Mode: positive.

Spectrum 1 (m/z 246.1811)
mz:70.065 I:30.4 label:C4H8N+ (loss of C7H16N2O3)
mz:72.081 I:74.7 label:C4H10N+ (loss of C7H14N2O3)
mz:84.081 I:65.9 label:C5H10N+ (loss of C6H14N2O3)
mz:86.096 I:26.1 label:C5H12N+ (loss of C6H12N2O3)
mz:100.076 I:23.6 label:C5H10NO+ (loss of C6H14N2O2)
mz:112.112 I:23.5 label:C7H14N+ (loss of C4H10N2O3)
mz:129.102 I:31.1 label:C6H13N2O+ (loss of C5H11NO2)
mz:130.086 I:28.8 label:C6H12NO2+ (loss of C5H12N2O)
mz:147.113 I:32.1 label:C6H15N2O2+ (loss of C5H9NO)
mz:158.081 I:20.3 label:C7H12NO3+ (loss of C4H12N2)
mz:174.991 I:34.2
mz:193.002 I:29.1
mz:229.154 I:38.6 label:C11H21N2O3+ (loss of NH3)
mz:246.181 I:100.0 label:precursor
C11H24N3O3+; most likely C11H23N3O3 as [M+H]+. No structure assigned. Class: Carboxylic acids and derivatives. (p = 0.94). Retention time: 0.4 min.
Chance of each structure for C11H23N3O3 [M+H]+: 0.45 N8-succinylspermidine, NCCCNCCCCNC(=O)CCC(=O)O | 0.55 not listed

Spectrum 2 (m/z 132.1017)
mz:58.066 I:17.7 label:C3H8N+ (loss of C3H6O2)
mz:59.073 I:17.8
mz:60.081 I:2.0
mz:72.081 I:5.2 label:C4H10N+ (loss of C2H4O2)
mz:87.055 I:2.3
mz:90.055 I:57.8 label:C3H8NO2+ (loss of C3H6)
mz:114.091 I:6.7 label:C6H12NO+ (loss of H2O)
mz:132.102 I:100.0 label:precursor
C6H14NO2+; most likely C6H13NO2 as [M+H]+. No structure assigned. (p = 0.71). Retention time: 0.3 min.

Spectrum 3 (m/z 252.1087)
mz:70.065 I:7.1 label:C4H8N+ (loss of C6H6N4O3)
mz:72.081 I:14.9 label:C4H10N+ (loss of C6H4N4O3)
mz:84.081 I:19.8 label:C5H10N+ (loss of C5H4N4O3)
mz:86.096 I:10.3
mz:99.044 I:4.0 label:C5H7O2+ (loss of C5H7N5O)
mz:110.071 I:5.9 label:C5H8N3+ (loss of C5H6N2O3)
mz:117.054 I:9.8 label:C5H9O3+ (loss of C5H5N5)
mz:120.081 I:6.0 label:C8H10N+ (loss of C2H4N4O3)
mz:129.102 I:5.3
mz:130.086 I:5.5 label:C6H12NO2+ (loss of C4H2N4O)
mz:136.062 I:100.0 label:C5H6N5+ (loss of C5H8O3)
mz:162.078 I:3.8
mz:252.106 I:5.4 label:precursor
C10H14N5O3+; most likely C10H13N5O3 as [M+H]+. No structure assigned. (p = 0.94). Retention time: 0.4 min.
Chance of each structure for C10H13N5O3 [M+H]+: 0.30 cordycepin, Nc1ncnc2c1ncn2C1OC(CO)CC1O | 0.06 Deoxyadenosine, Nc1ncnc2c1ncn2C1CC(O)C(CO)O1 | 0.04 5'-deoxyadenosine, CC1OC(n2cnc3c(N)ncnc32)C(O)C1O | 0.60 not listed

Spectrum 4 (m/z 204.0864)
mz:84.044 I:20.1 label:C4H6NO+ (loss of C4H8O4)
mz:84.081 I:100.0 label:C5H10N+ (loss of C3H4O5)
mz:102.055 I:20.0 label:C4H8NO2+ (loss of C4H6O3)
mz:114.055 I:30.1 label:C5H8NO2+ (loss of C3H6O3)
mz:126.055 I:28.3 label:C6H8NO2+ (loss of C2H6O3)
mz:129.102 I:20.1
mz:130.086 I:47.4 label:C6H12NO2+ (loss of C2H2O3)
mz:138.055 I:21.7 label:C7H8NO2+ (loss of CH6O3)
mz:141.102 I:8.7
mz:142.086 I:19.5 label:C7H12NO2+ (loss of CH2O3)
mz:144.066 I:10.1 label:C6H10NO3+ (loss of C2H4O2)
mz:158.081 I:9.8 label:C7H12NO3+ (loss of CH2O2)
mz:186.076 I:9.8 label:C8H12NO4+ (loss of H2O)
mz:204.085 I:21.9 label:precursor
Composition C8H14NO5+; not identified further. (p = 1.00). Retention time: 0.2 min.

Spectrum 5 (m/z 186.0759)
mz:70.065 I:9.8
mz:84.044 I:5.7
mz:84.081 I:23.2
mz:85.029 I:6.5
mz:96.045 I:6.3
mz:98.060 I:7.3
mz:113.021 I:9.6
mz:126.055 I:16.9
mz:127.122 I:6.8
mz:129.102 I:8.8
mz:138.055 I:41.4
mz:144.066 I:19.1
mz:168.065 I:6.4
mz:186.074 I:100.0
Not annotated. Retention time: 0.2 min.

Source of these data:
Sample origin: Homo sapiens
Mass spectrometer: Q Exactive
Preparation in this study: Fecal samples resuspended in 5 or 50 percent ACN or MeOH; Q Exactive LC-MS/MS.
Extract: 50% acetonitrile
Material: feces
Data set: Fecal characterization test dataset
MassIVE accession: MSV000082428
